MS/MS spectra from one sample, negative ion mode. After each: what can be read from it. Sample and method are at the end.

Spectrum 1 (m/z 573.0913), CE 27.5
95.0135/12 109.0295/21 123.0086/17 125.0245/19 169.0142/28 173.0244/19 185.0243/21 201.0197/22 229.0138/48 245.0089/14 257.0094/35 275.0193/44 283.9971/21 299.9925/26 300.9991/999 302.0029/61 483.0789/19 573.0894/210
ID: No annotation.

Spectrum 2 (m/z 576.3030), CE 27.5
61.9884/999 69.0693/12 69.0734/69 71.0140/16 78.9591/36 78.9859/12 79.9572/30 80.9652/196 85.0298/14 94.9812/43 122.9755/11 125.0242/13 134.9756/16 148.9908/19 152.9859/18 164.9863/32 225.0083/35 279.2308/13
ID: Not annotated.

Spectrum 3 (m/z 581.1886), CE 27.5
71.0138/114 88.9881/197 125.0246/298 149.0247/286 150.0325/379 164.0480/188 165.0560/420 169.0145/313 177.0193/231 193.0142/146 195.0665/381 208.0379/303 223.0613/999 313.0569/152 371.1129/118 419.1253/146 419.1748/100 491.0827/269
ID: C27H33O14-; most likely C27H34O14 as [M-H]-. No structure assigned.
Peak assignments: m/z 71.0138 C3H3O2-; m/z 88.9881 C2HO4-; m/z 125.0246 C6H5O3-; m/z 149.0247 C8H5O3-; m/z 150.0325 C8H6O3-•; m/z 164.0480 C9H8O3-•; m/z 165.0560 C9H9O3-; m/z 169.0145 C7H5O5-; m/z 177.0193 C9H5O4-; m/z 193.0142 C9H5O5-; m/z 195.0665 C10H11O4-; m/z 208.0379 C10H8O5-•; m/z 223.0613 C11H11O5-; m/z 313.0569 C13H13O9-

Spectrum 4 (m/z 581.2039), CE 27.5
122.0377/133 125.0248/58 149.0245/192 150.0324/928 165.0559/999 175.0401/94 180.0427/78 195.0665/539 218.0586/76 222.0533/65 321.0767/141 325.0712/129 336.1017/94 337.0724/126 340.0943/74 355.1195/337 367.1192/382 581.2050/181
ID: C31H33O11-; most likely C31H34O11 as [M-H]-. No structure assigned. Class: 2-arylbenzofuran flavonoids.
Candidates for C31H34O11 [M-H]-, with the chance of each: buddlenol A, COc1cc(C(O)C(CO)Oc2c(OC)cc(C3Oc4c(OC)cc(C=CC=O)cc4C3CO)cc2OC)ccc1O (44%); other (56%)
Peak assignments: m/z 122.0377 C7H6O2-•; m/z 125.0248 C6H5O3-; m/z 149.0245 C8H5O3-; m/z 150.0324 C8H6O3-•; m/z 165.0559 C9H9O3-; m/z 175.0401 C10H7O3-; m/z 195.0665 C10H11O4-; m/z 321.0767 C19H13O5-; m/z 337.0724 C19H13O6-; m/z 355.1195 C20H19O6-; m/z 367.1192 C21H19O6-; m/z 581.2050 C31H33O11- (precursor)

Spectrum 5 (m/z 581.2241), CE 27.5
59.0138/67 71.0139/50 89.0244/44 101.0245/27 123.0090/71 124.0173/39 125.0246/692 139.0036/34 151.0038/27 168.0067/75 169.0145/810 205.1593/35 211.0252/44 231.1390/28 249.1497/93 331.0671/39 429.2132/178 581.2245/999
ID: C28H37O13-; most likely C28H38O13 as [M-H]-. No structure assigned.
Peak assignments: m/z 59.0138 C2H3O2-; m/z 71.0139 C3H3O2-; m/z 89.0244 C3H5O3-; m/z 125.0246 C6H5O3-; m/z 169.0145 C7H5O5-; m/z 205.1593 C14H21O-; m/z 211.0252 C9H7O6-; m/z 249.1497 C15H21O3-; m/z 331.0671 C13H15O10-; m/z 429.2132 C21H33O9-; m/z 581.2245 C28H37O13- (precursor)

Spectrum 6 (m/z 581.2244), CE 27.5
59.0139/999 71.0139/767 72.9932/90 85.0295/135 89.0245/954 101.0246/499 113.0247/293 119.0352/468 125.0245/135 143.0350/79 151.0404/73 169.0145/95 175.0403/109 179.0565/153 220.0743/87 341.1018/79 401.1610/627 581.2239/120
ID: C28H37O13-; most likely C28H38O13 as [M-H]-. No structure assigned.
Candidates for C28H38O13 [M-H]-, with the chance of each: Lyoniresinol 9'-glucoside, COc1cc(C2c3c(cc(OC)c(O)c3OC)CC(CO)C2COC2OC(CO)C(O)C(O)C2O)cc(OC)c1O (8%); Lyoniresinol 9-glucoside, COc1cc(C2c3c(cc(OC)c(O)c3OC)CC(COC3OC(CO)C(O)C(O)C3O)C2CO)cc(OC)c1O (3%); COc1cc(CC2COC(c3cc(OC)c(O)c(OC)c3)C2COC2OC(CO)C(O)C(O)C2O)cc(OC)c1O (3%); other (86%)
Peak assignments: m/z 59.0139 C2H3O2-; m/z 71.0139 C3H3O2-; m/z 72.9932 C2HO3-; m/z 85.0295 C4H5O2-; m/z 89.0245 C3H5O3-; m/z 101.0246 C4H5O3-; m/z 113.0247 C5H5O3-; m/z 119.0352 C4H7O4-; m/z 125.0245 C6H5O3-; m/z 143.0350 C6H7O4-; m/z 151.0404 C8H7O3-; m/z 169.0145 C7H5O5-; m/z 175.0403 C10H7O3-; m/z 179.0565 C6H11O6-; m/z 401.1610 C22H25O7-; m/z 581.2239 C28H37O13- (precursor)

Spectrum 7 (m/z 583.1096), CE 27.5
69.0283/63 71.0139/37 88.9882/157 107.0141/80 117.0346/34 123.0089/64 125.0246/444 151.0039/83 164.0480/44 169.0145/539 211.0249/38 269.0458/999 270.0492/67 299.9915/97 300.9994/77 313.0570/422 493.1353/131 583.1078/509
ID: The ion is C28H23O14-.
Peak assignments: m/z 88.9882 C2HO4-; m/z 125.0246 C6H5O3-; m/z 169.0145 C7H5O5-; m/z 269.0458 C15H9O5-; m/z 313.0570 C13H13O9-; m/z 583.1078 C28H23O14- (precursor)

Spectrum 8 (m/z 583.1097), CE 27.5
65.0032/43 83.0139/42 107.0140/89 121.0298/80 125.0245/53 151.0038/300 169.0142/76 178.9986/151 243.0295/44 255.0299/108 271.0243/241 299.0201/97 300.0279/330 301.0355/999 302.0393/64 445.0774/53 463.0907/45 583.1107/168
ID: C28H23O14-; most likely C28H24O14 as [M-H]-. No structure assigned. Class: Flavonoids.
Candidates for C28H24O14 [M-H]-, with the chance of each: quercetin 3-(6''-p-hydroxybenzoylgalactoside), O=C(OCC1OC(Oc2c(-c3ccc(O)c(O)c3)oc3cc(O)cc(O)c3c2=O)C(O)C(O)C1O)c1ccc(O)cc1 (14%); O=C(OC1C(Oc2c(-c3ccc(O)c(O)c3)oc3cc(O)cc(O)c3c2=O)OC(CO)C(O)C1O)c1ccc(O)cc1 (in silico) (12%); other (74%)
Peak assignments: m/z 65.0032 C4HO-; m/z 83.0139 C4H3O2-; m/z 121.0298 C7H5O2-; m/z 125.0245 C6H5O3-; m/z 169.0142 C7H5O5-; m/z 243.0295 C13H7O5-; m/z 300.0279 C15H8O7-•; m/z 301.0355 C15H9O7-; m/z 445.0774 C21H17O11-; m/z 583.1107 C28H23O14- (precursor)

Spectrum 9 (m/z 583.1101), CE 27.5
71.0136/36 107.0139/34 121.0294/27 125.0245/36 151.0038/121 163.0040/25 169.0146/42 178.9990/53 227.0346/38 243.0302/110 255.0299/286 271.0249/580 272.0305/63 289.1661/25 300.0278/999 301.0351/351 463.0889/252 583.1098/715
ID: C28H23O14-; most likely C28H24O14 as [M-H]-. No structure assigned. Class: Flavonoids.
Candidates for C28H24O14 [M-H]-, with the chance of each: quercetin 3-(6''-p-hydroxybenzoylgalactoside), O=C(OCC1OC(Oc2c(-c3ccc(O)c(O)c3)oc3cc(O)cc(O)c3c2=O)C(O)C(O)C1O)c1ccc(O)cc1 (14%); O=C(OC1C(Oc2c(-c3ccc(O)c(O)c3)oc3cc(O)cc(O)c3c2=O)OC(CO)C(O)C1O)c1ccc(O)cc1 (in silico) (12%); other (74%)
Peak assignments: m/z 169.0146 C7H5O5-; m/z 243.0302 C13H7O5-; m/z 300.0278 C15H8O7-•; m/z 301.0351 C15H9O7-; m/z 463.0889 C21H19O12-; m/z 583.1098 C28H23O14- (precursor)

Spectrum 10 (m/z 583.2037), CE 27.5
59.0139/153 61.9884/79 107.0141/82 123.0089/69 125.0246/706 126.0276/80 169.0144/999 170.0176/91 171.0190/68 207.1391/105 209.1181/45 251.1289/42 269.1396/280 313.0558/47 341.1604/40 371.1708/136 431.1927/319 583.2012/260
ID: C27H35O14-; most likely C27H36O14 as [M-H]-. No structure assigned.
Peak assignments: m/z 59.0139 C2H3O2-; m/z 125.0246 C6H5O3-; m/z 169.0144 C7H5O5-; m/z 207.1391 C13H19O2-; m/z 209.1181 C12H17O3-; m/z 251.1289 C14H19O4-; m/z 269.1396 C14H21O5-; m/z 341.1604 C17H25O7-; m/z 371.1708 C18H27O8-; m/z 431.1927 C20H31O10-; m/z 583.2012 C27H35O14- (precursor)

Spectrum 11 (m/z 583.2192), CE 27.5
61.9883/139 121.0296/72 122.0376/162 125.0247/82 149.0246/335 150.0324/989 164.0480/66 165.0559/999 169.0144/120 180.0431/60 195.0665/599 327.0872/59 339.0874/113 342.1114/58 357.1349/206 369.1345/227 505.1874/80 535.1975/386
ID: The ion is C31H35O11-.
Peak assignments: m/z 121.0296 C7H5O2-; m/z 122.0376 C7H6O2-•; m/z 125.0247 C6H5O3-; m/z 149.0246 C8H5O3-; m/z 150.0324 C8H6O3-•; m/z 165.0559 C9H9O3-; m/z 169.0144 C7H5O5-; m/z 195.0665 C10H11O4-; m/z 327.0872 C18H15O6-; m/z 339.0874 C19H15O6-; m/z 357.1349 C20H21O6-; m/z 369.1345 C21H21O6-; m/z 505.1874 C29H29O8- (loss of C2H6O3); m/z 535.1975 C30H31O9- (loss of CH4O2)

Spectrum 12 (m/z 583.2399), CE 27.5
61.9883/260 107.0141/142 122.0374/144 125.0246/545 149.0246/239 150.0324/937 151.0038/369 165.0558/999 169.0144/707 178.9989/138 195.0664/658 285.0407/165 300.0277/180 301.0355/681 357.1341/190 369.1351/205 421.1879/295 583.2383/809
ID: Tentative composition C28H39O13-.
Peak assignments: m/z 122.0374 C7H6O2-•; m/z 125.0246 C6H5O3-; m/z 149.0246 C8H5O3-; m/z 150.0324 C8H6O3-•; m/z 165.0558 C9H9O3-; m/z 169.0144 C7H5O5-; m/z 195.0664 C10H11O4-; m/z 285.0407 C15H9O6-; m/z 300.0277 C15H8O7-•; m/z 301.0355 C15H9O7-; m/z 357.1341 C20H21O6-; m/z 421.1879 C22H29O8-; m/z 583.2383 C28H39O13- (precursor)

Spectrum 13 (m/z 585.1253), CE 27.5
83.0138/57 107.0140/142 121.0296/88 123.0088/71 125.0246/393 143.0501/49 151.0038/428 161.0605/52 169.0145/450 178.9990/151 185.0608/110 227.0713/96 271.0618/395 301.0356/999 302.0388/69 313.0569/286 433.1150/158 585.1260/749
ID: The ion is C28H25O14-.
Peak assignments: m/z 83.0138 C4H3O2-; m/z 121.0296 C7H5O2-; m/z 125.0246 C6H5O3-; m/z 143.0501 C10H7O-; m/z 161.0605 C10H9O2-; m/z 169.0145 C7H5O5-; m/z 185.0608 C12H9O2-; m/z 227.0713 C14H11O3-; m/z 271.0618 C15H11O5-; m/z 301.0356 C15H9O7-; m/z 313.0569 C13H13O9-; m/z 433.1150 C21H21O10-; m/z 585.1260 C28H25O14- (precursor)

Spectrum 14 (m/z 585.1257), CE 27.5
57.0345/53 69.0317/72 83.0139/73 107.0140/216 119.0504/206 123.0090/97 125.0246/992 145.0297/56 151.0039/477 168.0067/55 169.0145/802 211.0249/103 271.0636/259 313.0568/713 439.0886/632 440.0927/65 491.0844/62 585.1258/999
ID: The ion is C28H25O14-.
Peak assignments: m/z 57.0345 C3H5O-; m/z 83.0139 C4H3O2-; m/z 119.0504 C8H7O-; m/z 125.0246 C6H5O3-; m/z 145.0297 C9H5O2-; m/z 169.0145 C7H5O5-; m/z 211.0249 C9H7O6-; m/z 313.0568 C13H13O9-; m/z 439.0886 C19H19O12-; m/z 491.0844 C22H19O13- (loss of C6H6O); m/z 585.1258 C28H25O14- (precursor)

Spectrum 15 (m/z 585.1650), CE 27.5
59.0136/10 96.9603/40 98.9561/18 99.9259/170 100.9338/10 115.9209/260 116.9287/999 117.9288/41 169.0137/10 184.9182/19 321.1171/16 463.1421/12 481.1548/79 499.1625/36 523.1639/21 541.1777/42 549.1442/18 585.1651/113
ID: Not annotated.

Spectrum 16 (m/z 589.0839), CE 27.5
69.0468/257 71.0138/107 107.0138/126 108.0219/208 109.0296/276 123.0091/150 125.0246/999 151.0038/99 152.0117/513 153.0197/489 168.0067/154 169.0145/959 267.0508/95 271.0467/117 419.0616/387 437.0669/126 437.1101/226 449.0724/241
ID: Tentative composition C26H21O16-.
Peak assignments: m/z 71.0138 C3H3O2-; m/z 108.0219 C6H4O2-•; m/z 109.0296 C6H5O2-; m/z 125.0246 C6H5O3-; m/z 152.0117 C7H4O4-•; m/z 153.0197 C7H5O4-; m/z 168.0067 C7H4O5-•; m/z 169.0145 C7H5O5-; m/z 267.0508 C12H11O7-; m/z 271.0467 C11H11O8-; m/z 419.0616 C19H15O11-; m/z 449.0724 C20H17O12-

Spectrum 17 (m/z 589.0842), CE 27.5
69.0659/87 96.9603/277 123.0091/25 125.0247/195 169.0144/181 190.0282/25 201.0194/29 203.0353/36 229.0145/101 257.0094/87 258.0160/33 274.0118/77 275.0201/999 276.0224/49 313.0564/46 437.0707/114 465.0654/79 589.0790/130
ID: The ion is C26H21O16-.
Peak assignments: m/z 125.0247 C6H5O3-; m/z 169.0144 C7H5O5-; m/z 275.0201 C13H7O7-; m/z 313.0564 C13H13O9-; m/z 589.0790 C26H21O16- (precursor)

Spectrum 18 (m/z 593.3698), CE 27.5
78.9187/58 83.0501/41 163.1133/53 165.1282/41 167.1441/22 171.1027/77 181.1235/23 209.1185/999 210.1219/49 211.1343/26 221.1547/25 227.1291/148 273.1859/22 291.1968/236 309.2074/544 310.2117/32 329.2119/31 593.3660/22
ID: Tentative composition C33H53O9-.
Peak assignments: m/z 83.0501 C5H7O-; m/z 163.1133 C11H15O-; m/z 165.1282 C11H17O-; m/z 171.1027 C9H15O3-; m/z 209.1185 C12H17O3-; m/z 227.1291 C12H19O4-; m/z 291.1968 C18H27O3-; m/z 309.2074 C18H29O4-; m/z 593.3660 C33H53O9- (precursor)

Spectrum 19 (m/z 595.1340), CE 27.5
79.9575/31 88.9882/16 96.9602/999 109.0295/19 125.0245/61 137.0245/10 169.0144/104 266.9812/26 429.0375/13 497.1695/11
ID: No annotation.

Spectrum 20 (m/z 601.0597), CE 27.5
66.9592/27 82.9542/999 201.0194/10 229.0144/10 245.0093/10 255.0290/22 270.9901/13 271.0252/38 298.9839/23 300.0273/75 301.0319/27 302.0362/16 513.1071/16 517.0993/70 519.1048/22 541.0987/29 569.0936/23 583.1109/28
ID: No confident match or formula.

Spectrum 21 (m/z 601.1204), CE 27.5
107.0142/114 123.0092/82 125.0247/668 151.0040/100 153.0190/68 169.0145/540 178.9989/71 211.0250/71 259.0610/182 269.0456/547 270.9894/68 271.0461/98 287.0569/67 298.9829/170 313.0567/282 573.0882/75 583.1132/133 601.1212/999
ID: The ion is C28H25O15-.
Peak assignments: m/z 125.0247 C6H5O3-; m/z 153.0190 C7H5O4-; m/z 169.0145 C7H5O5-; m/z 211.0250 C9H7O6-; m/z 259.0610 C14H11O5-; m/z 269.0456 C15H9O5-; m/z 271.0461 C11H11O8-; m/z 287.0569 C15H11O6-; m/z 313.0567 C13H13O9-; m/z 573.0882 C26H21O15- (loss of C2H4); m/z 601.1212 C28H25O15- (precursor)

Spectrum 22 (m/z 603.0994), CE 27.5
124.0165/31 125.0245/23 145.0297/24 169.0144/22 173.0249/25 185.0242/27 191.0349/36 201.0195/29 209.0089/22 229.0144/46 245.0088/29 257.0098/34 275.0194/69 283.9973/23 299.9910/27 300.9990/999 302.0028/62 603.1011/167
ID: C27H23O16-; most likely C27H24O16 as [M-H]-. No structure assigned. Class: Tannins.
Peak assignments: m/z 275.0194 C13H7O7-; m/z 603.1011 C27H23O16- (precursor)

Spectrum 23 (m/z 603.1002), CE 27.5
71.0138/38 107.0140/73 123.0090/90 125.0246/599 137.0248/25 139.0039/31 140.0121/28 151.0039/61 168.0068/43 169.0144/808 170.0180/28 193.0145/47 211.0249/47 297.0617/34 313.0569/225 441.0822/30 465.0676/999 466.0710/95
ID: C27H23O16-; most likely C27H24O16 as [M-H]-. No structure assigned. Class: Benzene and substituted derivatives.
Candidates for C27H24O16 [M-H]-, with the chance of each: O=C(OCC1OC(OC(=O)c2cc(O)c(O)c(O)c2)C(OC(=O)c2cc(O)c(O)c(O)c2)C(O)C1O)c1ccc(O)cc1 (in silico) (8%); O=C(OCC1OC(OC(=O)c2cc(O)c(O)c(O)c2)C(OC(=O)c2ccc(O)cc2)C(O)C1O)c1cc(O)c(O)c(O)c1 (in silico) (6%); other (86%)
Peak assignments: m/z 125.0246 C6H5O3-; m/z 169.0144 C7H5O5-; m/z 193.0145 C9H5O5-; m/z 211.0249 C9H7O6-; m/z 313.0569 C13H13O9-; m/z 465.0676 C20H17O13-

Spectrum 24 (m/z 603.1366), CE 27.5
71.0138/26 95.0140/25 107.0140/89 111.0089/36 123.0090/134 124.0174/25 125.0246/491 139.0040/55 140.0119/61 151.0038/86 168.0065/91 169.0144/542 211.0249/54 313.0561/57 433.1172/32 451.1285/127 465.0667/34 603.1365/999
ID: C28H27O15-; most likely C28H28O15 as [M-H]-. No structure assigned.
Peak assignments: m/z 71.0138 C3H3O2-; m/z 95.0140 C5H3O2-; m/z 111.0089 C5H3O3-; m/z 125.0246 C6H5O3-; m/z 140.0119 C6H4O4-•; m/z 168.0065 C7H4O5-•; m/z 169.0144 C7H5O5-; m/z 211.0249 C9H7O6-; m/z 313.0561 C13H13O9-; m/z 465.0667 C20H17O13-; m/z 603.1365 C28H27O15- (precursor)

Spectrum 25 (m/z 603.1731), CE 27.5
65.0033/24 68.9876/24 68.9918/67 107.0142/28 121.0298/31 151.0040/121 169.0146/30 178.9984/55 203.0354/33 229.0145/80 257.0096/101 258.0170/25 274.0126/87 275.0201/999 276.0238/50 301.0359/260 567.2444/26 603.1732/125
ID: No confident match or formula.

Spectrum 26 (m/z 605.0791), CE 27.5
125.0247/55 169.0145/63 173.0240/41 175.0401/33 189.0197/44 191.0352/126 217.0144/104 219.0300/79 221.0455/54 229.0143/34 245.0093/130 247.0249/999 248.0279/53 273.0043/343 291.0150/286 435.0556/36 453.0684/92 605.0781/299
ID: C26H21O17-; most likely C26H22O17 as [M-H]-. No structure assigned.
Peak assignments: m/z 125.0247 C6H5O3-; m/z 169.0145 C7H5O5-; m/z 191.0352 C10H7O4-; m/z 219.0300 C11H7O5-; m/z 221.0455 C11H9O5-; m/z 247.0249 C12H7O6-; m/z 291.0150 C13H7O8-; m/z 453.0684 C19H17O13-; m/z 605.0781 C26H21O17- (precursor)

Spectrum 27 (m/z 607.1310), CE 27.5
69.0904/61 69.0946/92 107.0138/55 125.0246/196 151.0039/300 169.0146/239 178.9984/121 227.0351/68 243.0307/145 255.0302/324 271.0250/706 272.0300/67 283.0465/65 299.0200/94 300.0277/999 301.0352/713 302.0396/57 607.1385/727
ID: No confident match or formula.

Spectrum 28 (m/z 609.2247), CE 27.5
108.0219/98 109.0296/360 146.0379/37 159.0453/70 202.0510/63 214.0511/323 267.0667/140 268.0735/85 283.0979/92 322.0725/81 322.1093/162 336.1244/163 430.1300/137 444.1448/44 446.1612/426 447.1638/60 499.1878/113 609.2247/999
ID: C35H33N2O8-; most likely C35H34N2O8 as [M-H]-. No structure assigned.
Peak assignments: m/z 108.0219 C6H4O2-•; m/z 109.0296 C6H5O2-; m/z 159.0453 C10H7O2-; m/z 202.0510 C11H8NO3-; m/z 214.0511 C12H8NO3-; m/z 267.0667 C16H11O4-; m/z 283.0979 C17H15O4-; m/z 322.0725 C18H12NO5-; m/z 322.1093 C19H16NO4-; m/z 336.1244 C20H18NO4-; m/z 430.1300 C25H20NO6-; m/z 444.1448 C26H22NO6-; m/z 446.1612 C26H24NO6-; m/z 499.1878 C29H27N2O6-; m/z 609.2247 C35H33N2O8- (precursor)

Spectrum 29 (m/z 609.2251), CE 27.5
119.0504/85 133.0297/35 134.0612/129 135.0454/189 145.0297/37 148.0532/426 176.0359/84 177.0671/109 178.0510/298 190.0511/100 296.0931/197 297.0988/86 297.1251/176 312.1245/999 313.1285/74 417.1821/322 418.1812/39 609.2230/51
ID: C35H33N2O8-; most likely C35H34N2O8 as [M-H]-. No structure assigned.
Peak assignments: m/z 119.0504 C8H7O-; m/z 134.0612 C8H8NO-; m/z 135.0454 C8H7O2-; m/z 148.0532 C9H8O2-•; m/z 176.0359 C9H6NO3-; m/z 177.0671 C9H9N2O2-; m/z 178.0510 C9H8NO3-; m/z 190.0511 C10H8NO3-; m/z 296.0931 C17H14NO4-; m/z 297.1251 C17H17N2O3-; m/z 312.1245 C18H18NO4-; m/z 417.1821 C25H25N2O4-; m/z 609.2230 C35H33N2O8- (precursor)

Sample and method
Study organism: Persicaria chinensis
Mass spectrometer: Q Exactive
Study: Reference metabolome of Persicaria chinensis, several tissues, redundant spectra removed
